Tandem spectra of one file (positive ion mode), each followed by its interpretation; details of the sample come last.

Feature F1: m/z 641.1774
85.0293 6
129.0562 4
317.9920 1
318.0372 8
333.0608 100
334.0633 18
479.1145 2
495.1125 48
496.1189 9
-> Ion C28H33O17+, likely [M+H]+ of C28H32O17; structure open. Class: Flavonoids. Retention time: 1.9 min.
Fragment ions: 495.1125 C22H23O13+; 333.0608 C16H13O8+; 85.0293 C4H5O2+

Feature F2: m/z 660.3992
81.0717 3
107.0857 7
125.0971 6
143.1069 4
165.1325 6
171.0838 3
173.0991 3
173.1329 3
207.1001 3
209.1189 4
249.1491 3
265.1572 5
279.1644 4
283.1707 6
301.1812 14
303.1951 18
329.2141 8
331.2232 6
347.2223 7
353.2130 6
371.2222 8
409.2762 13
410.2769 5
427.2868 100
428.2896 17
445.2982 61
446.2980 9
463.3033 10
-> The ion is C33H58NO12+. Class: Steroids and steroid derivatives. Retention time: 2.0 min.
Fragment ions: 463.3033 C27H43O6+; 427.2868 C20H43O9+; 409.2762 C20H41O8+; 347.2223 C21H31O4+; 331.2232 C21H31O3+; 303.1951 C19H27O3+; 301.1812 C19H25O3+; 283.1707 C19H23O2+; 265.1572 C19H21O+; 143.1069 C8H15O2+; 125.0971 C8H13O+; 107.0857 C8H11+

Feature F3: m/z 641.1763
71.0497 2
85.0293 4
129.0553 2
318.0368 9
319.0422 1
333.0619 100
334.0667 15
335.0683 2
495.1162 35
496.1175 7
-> Ion C28H33O17+, likely [M+H]+ of C28H32O17; structure open. Class: Flavonoids. Retention time: 1.9 min.
Fragment ions: 495.1162 C22H23O13+; 333.0619 C16H13O8+; 85.0293 C4H5O2+

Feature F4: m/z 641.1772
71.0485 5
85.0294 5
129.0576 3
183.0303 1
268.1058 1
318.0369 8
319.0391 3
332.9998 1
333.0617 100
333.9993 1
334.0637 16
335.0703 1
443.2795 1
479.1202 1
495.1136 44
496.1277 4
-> Ion C28H33O17+, likely [M+H]+ of C28H32O17; structure open. Retention time: 1.9 min.
Fragment ions: 495.1136 C22H23O13+; 333.0617 C16H13O8+; 85.0294 C4H5O2+; 71.0485 C4H7O+

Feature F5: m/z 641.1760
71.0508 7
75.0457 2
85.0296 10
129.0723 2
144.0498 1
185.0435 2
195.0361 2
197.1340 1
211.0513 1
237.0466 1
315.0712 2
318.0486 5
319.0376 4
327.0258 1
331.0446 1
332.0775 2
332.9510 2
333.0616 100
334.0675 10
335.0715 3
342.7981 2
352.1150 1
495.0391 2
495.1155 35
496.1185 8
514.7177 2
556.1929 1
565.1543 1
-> Ion C28H33O17+, likely [M+H]+ of C28H32O17; structure open. Class: Flavonoids. Retention time: 1.8 min.
Fragment ions: 495.1155 C22H23O13+; 333.0616 C16H13O8+; 85.0296 C4H5O2+; 71.0508 C4H7O+

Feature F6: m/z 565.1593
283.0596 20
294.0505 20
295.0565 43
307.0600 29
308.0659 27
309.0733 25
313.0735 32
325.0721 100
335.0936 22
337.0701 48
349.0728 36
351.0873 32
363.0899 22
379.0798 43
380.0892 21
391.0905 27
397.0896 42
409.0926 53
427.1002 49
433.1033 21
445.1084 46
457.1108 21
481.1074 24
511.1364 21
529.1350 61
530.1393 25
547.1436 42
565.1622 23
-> [M+H]+ of C26H28O14: Schaftoside, O=c1cc(-c2ccc(O)cc2)oc2c(C3OCC(O)C(O)C3O)c(O)c(C3OC(CO)C(O)C(O)C3O)c(O)c12, or an isomer much like it. Class: Flavonoids. Retention time: 1.9 min.
Fragment ions: 547.1436 C26H27O13+ (loss of H2O); 529.1350 C26H25O12+ (loss of 2 H2O); 481.1074 C25H21O10+ (loss of CH8O4); 457.1108 C23H21O10+; 445.1084 C22H21O10+; 427.1002 C22H19O9+; 397.0896 C21H17O8+; 391.0905 C15H19O12+; 363.0899 C14H19O11+; 351.0873 C20H15O6+; 349.0728 C13H17O11+; 337.0701 C19H13O6+; 325.0721 C18H13O6+; 307.0600 C18H11O5+; 283.0596 C16H11O5+
Structure candidates for C26H28O14 [M+H]+, most likely first: 48% Schaftoside, O=c1cc(-c2ccc(O)cc2)oc2c(C3OCC(O)C(O)C3O)c(O)c(C3OC(CO)C(O)C(O)C3O)c(O)c12; 15% Isoschaftoside, O=c1cc(-c2ccc(O)cc2)oc2c(C3OC(CO)C(O)C(O)C3O)c(O)c(C3OCC(O)C(O)C3O)c(O)c12; 11% O=c1c(C2OCC(O)C(O)C2O)c(-c2ccc(O)cc2)oc2cc(O)c(C3OC(CO)C(O)C(O)C3O)c(O)c12; 8% Apigenin 6-C-glucoside 8-C-arabinoside, O=c1cc(-c2ccc(O)cc2)oc2c(C3OC(CO)C(O)C3O)c(O)c(C3OC(CO)C(O)C(O)C3O)c(O)c12; 5% O=c1c(C2OCC(O)C(O)C2O)c(-c2ccc(O)cc2)oc2c(C3OC(CO)C(O)C(O)C3O)c(O)cc(O)c12; 13% other

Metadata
Instrument: Maxis II HD Bruker q-TOF
Study design: A spectral library of natural product standards from the NIH NGC collection, analysed by untargeted LC-MS/MS in positive ionization mode. Each run is a pooled well of pure compounds from a 96-well plate, so there are no experimental groups to compare.
Material: (E)-1-(1,3,6,8-tetramethoxynaphthalen-2-yl)but-2-en-1-one
Run type: standard
Data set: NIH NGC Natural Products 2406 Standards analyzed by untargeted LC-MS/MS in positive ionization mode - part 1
Tags: Natural Products, NIH, Standards, Spectral libraries, Pure compounds
Repository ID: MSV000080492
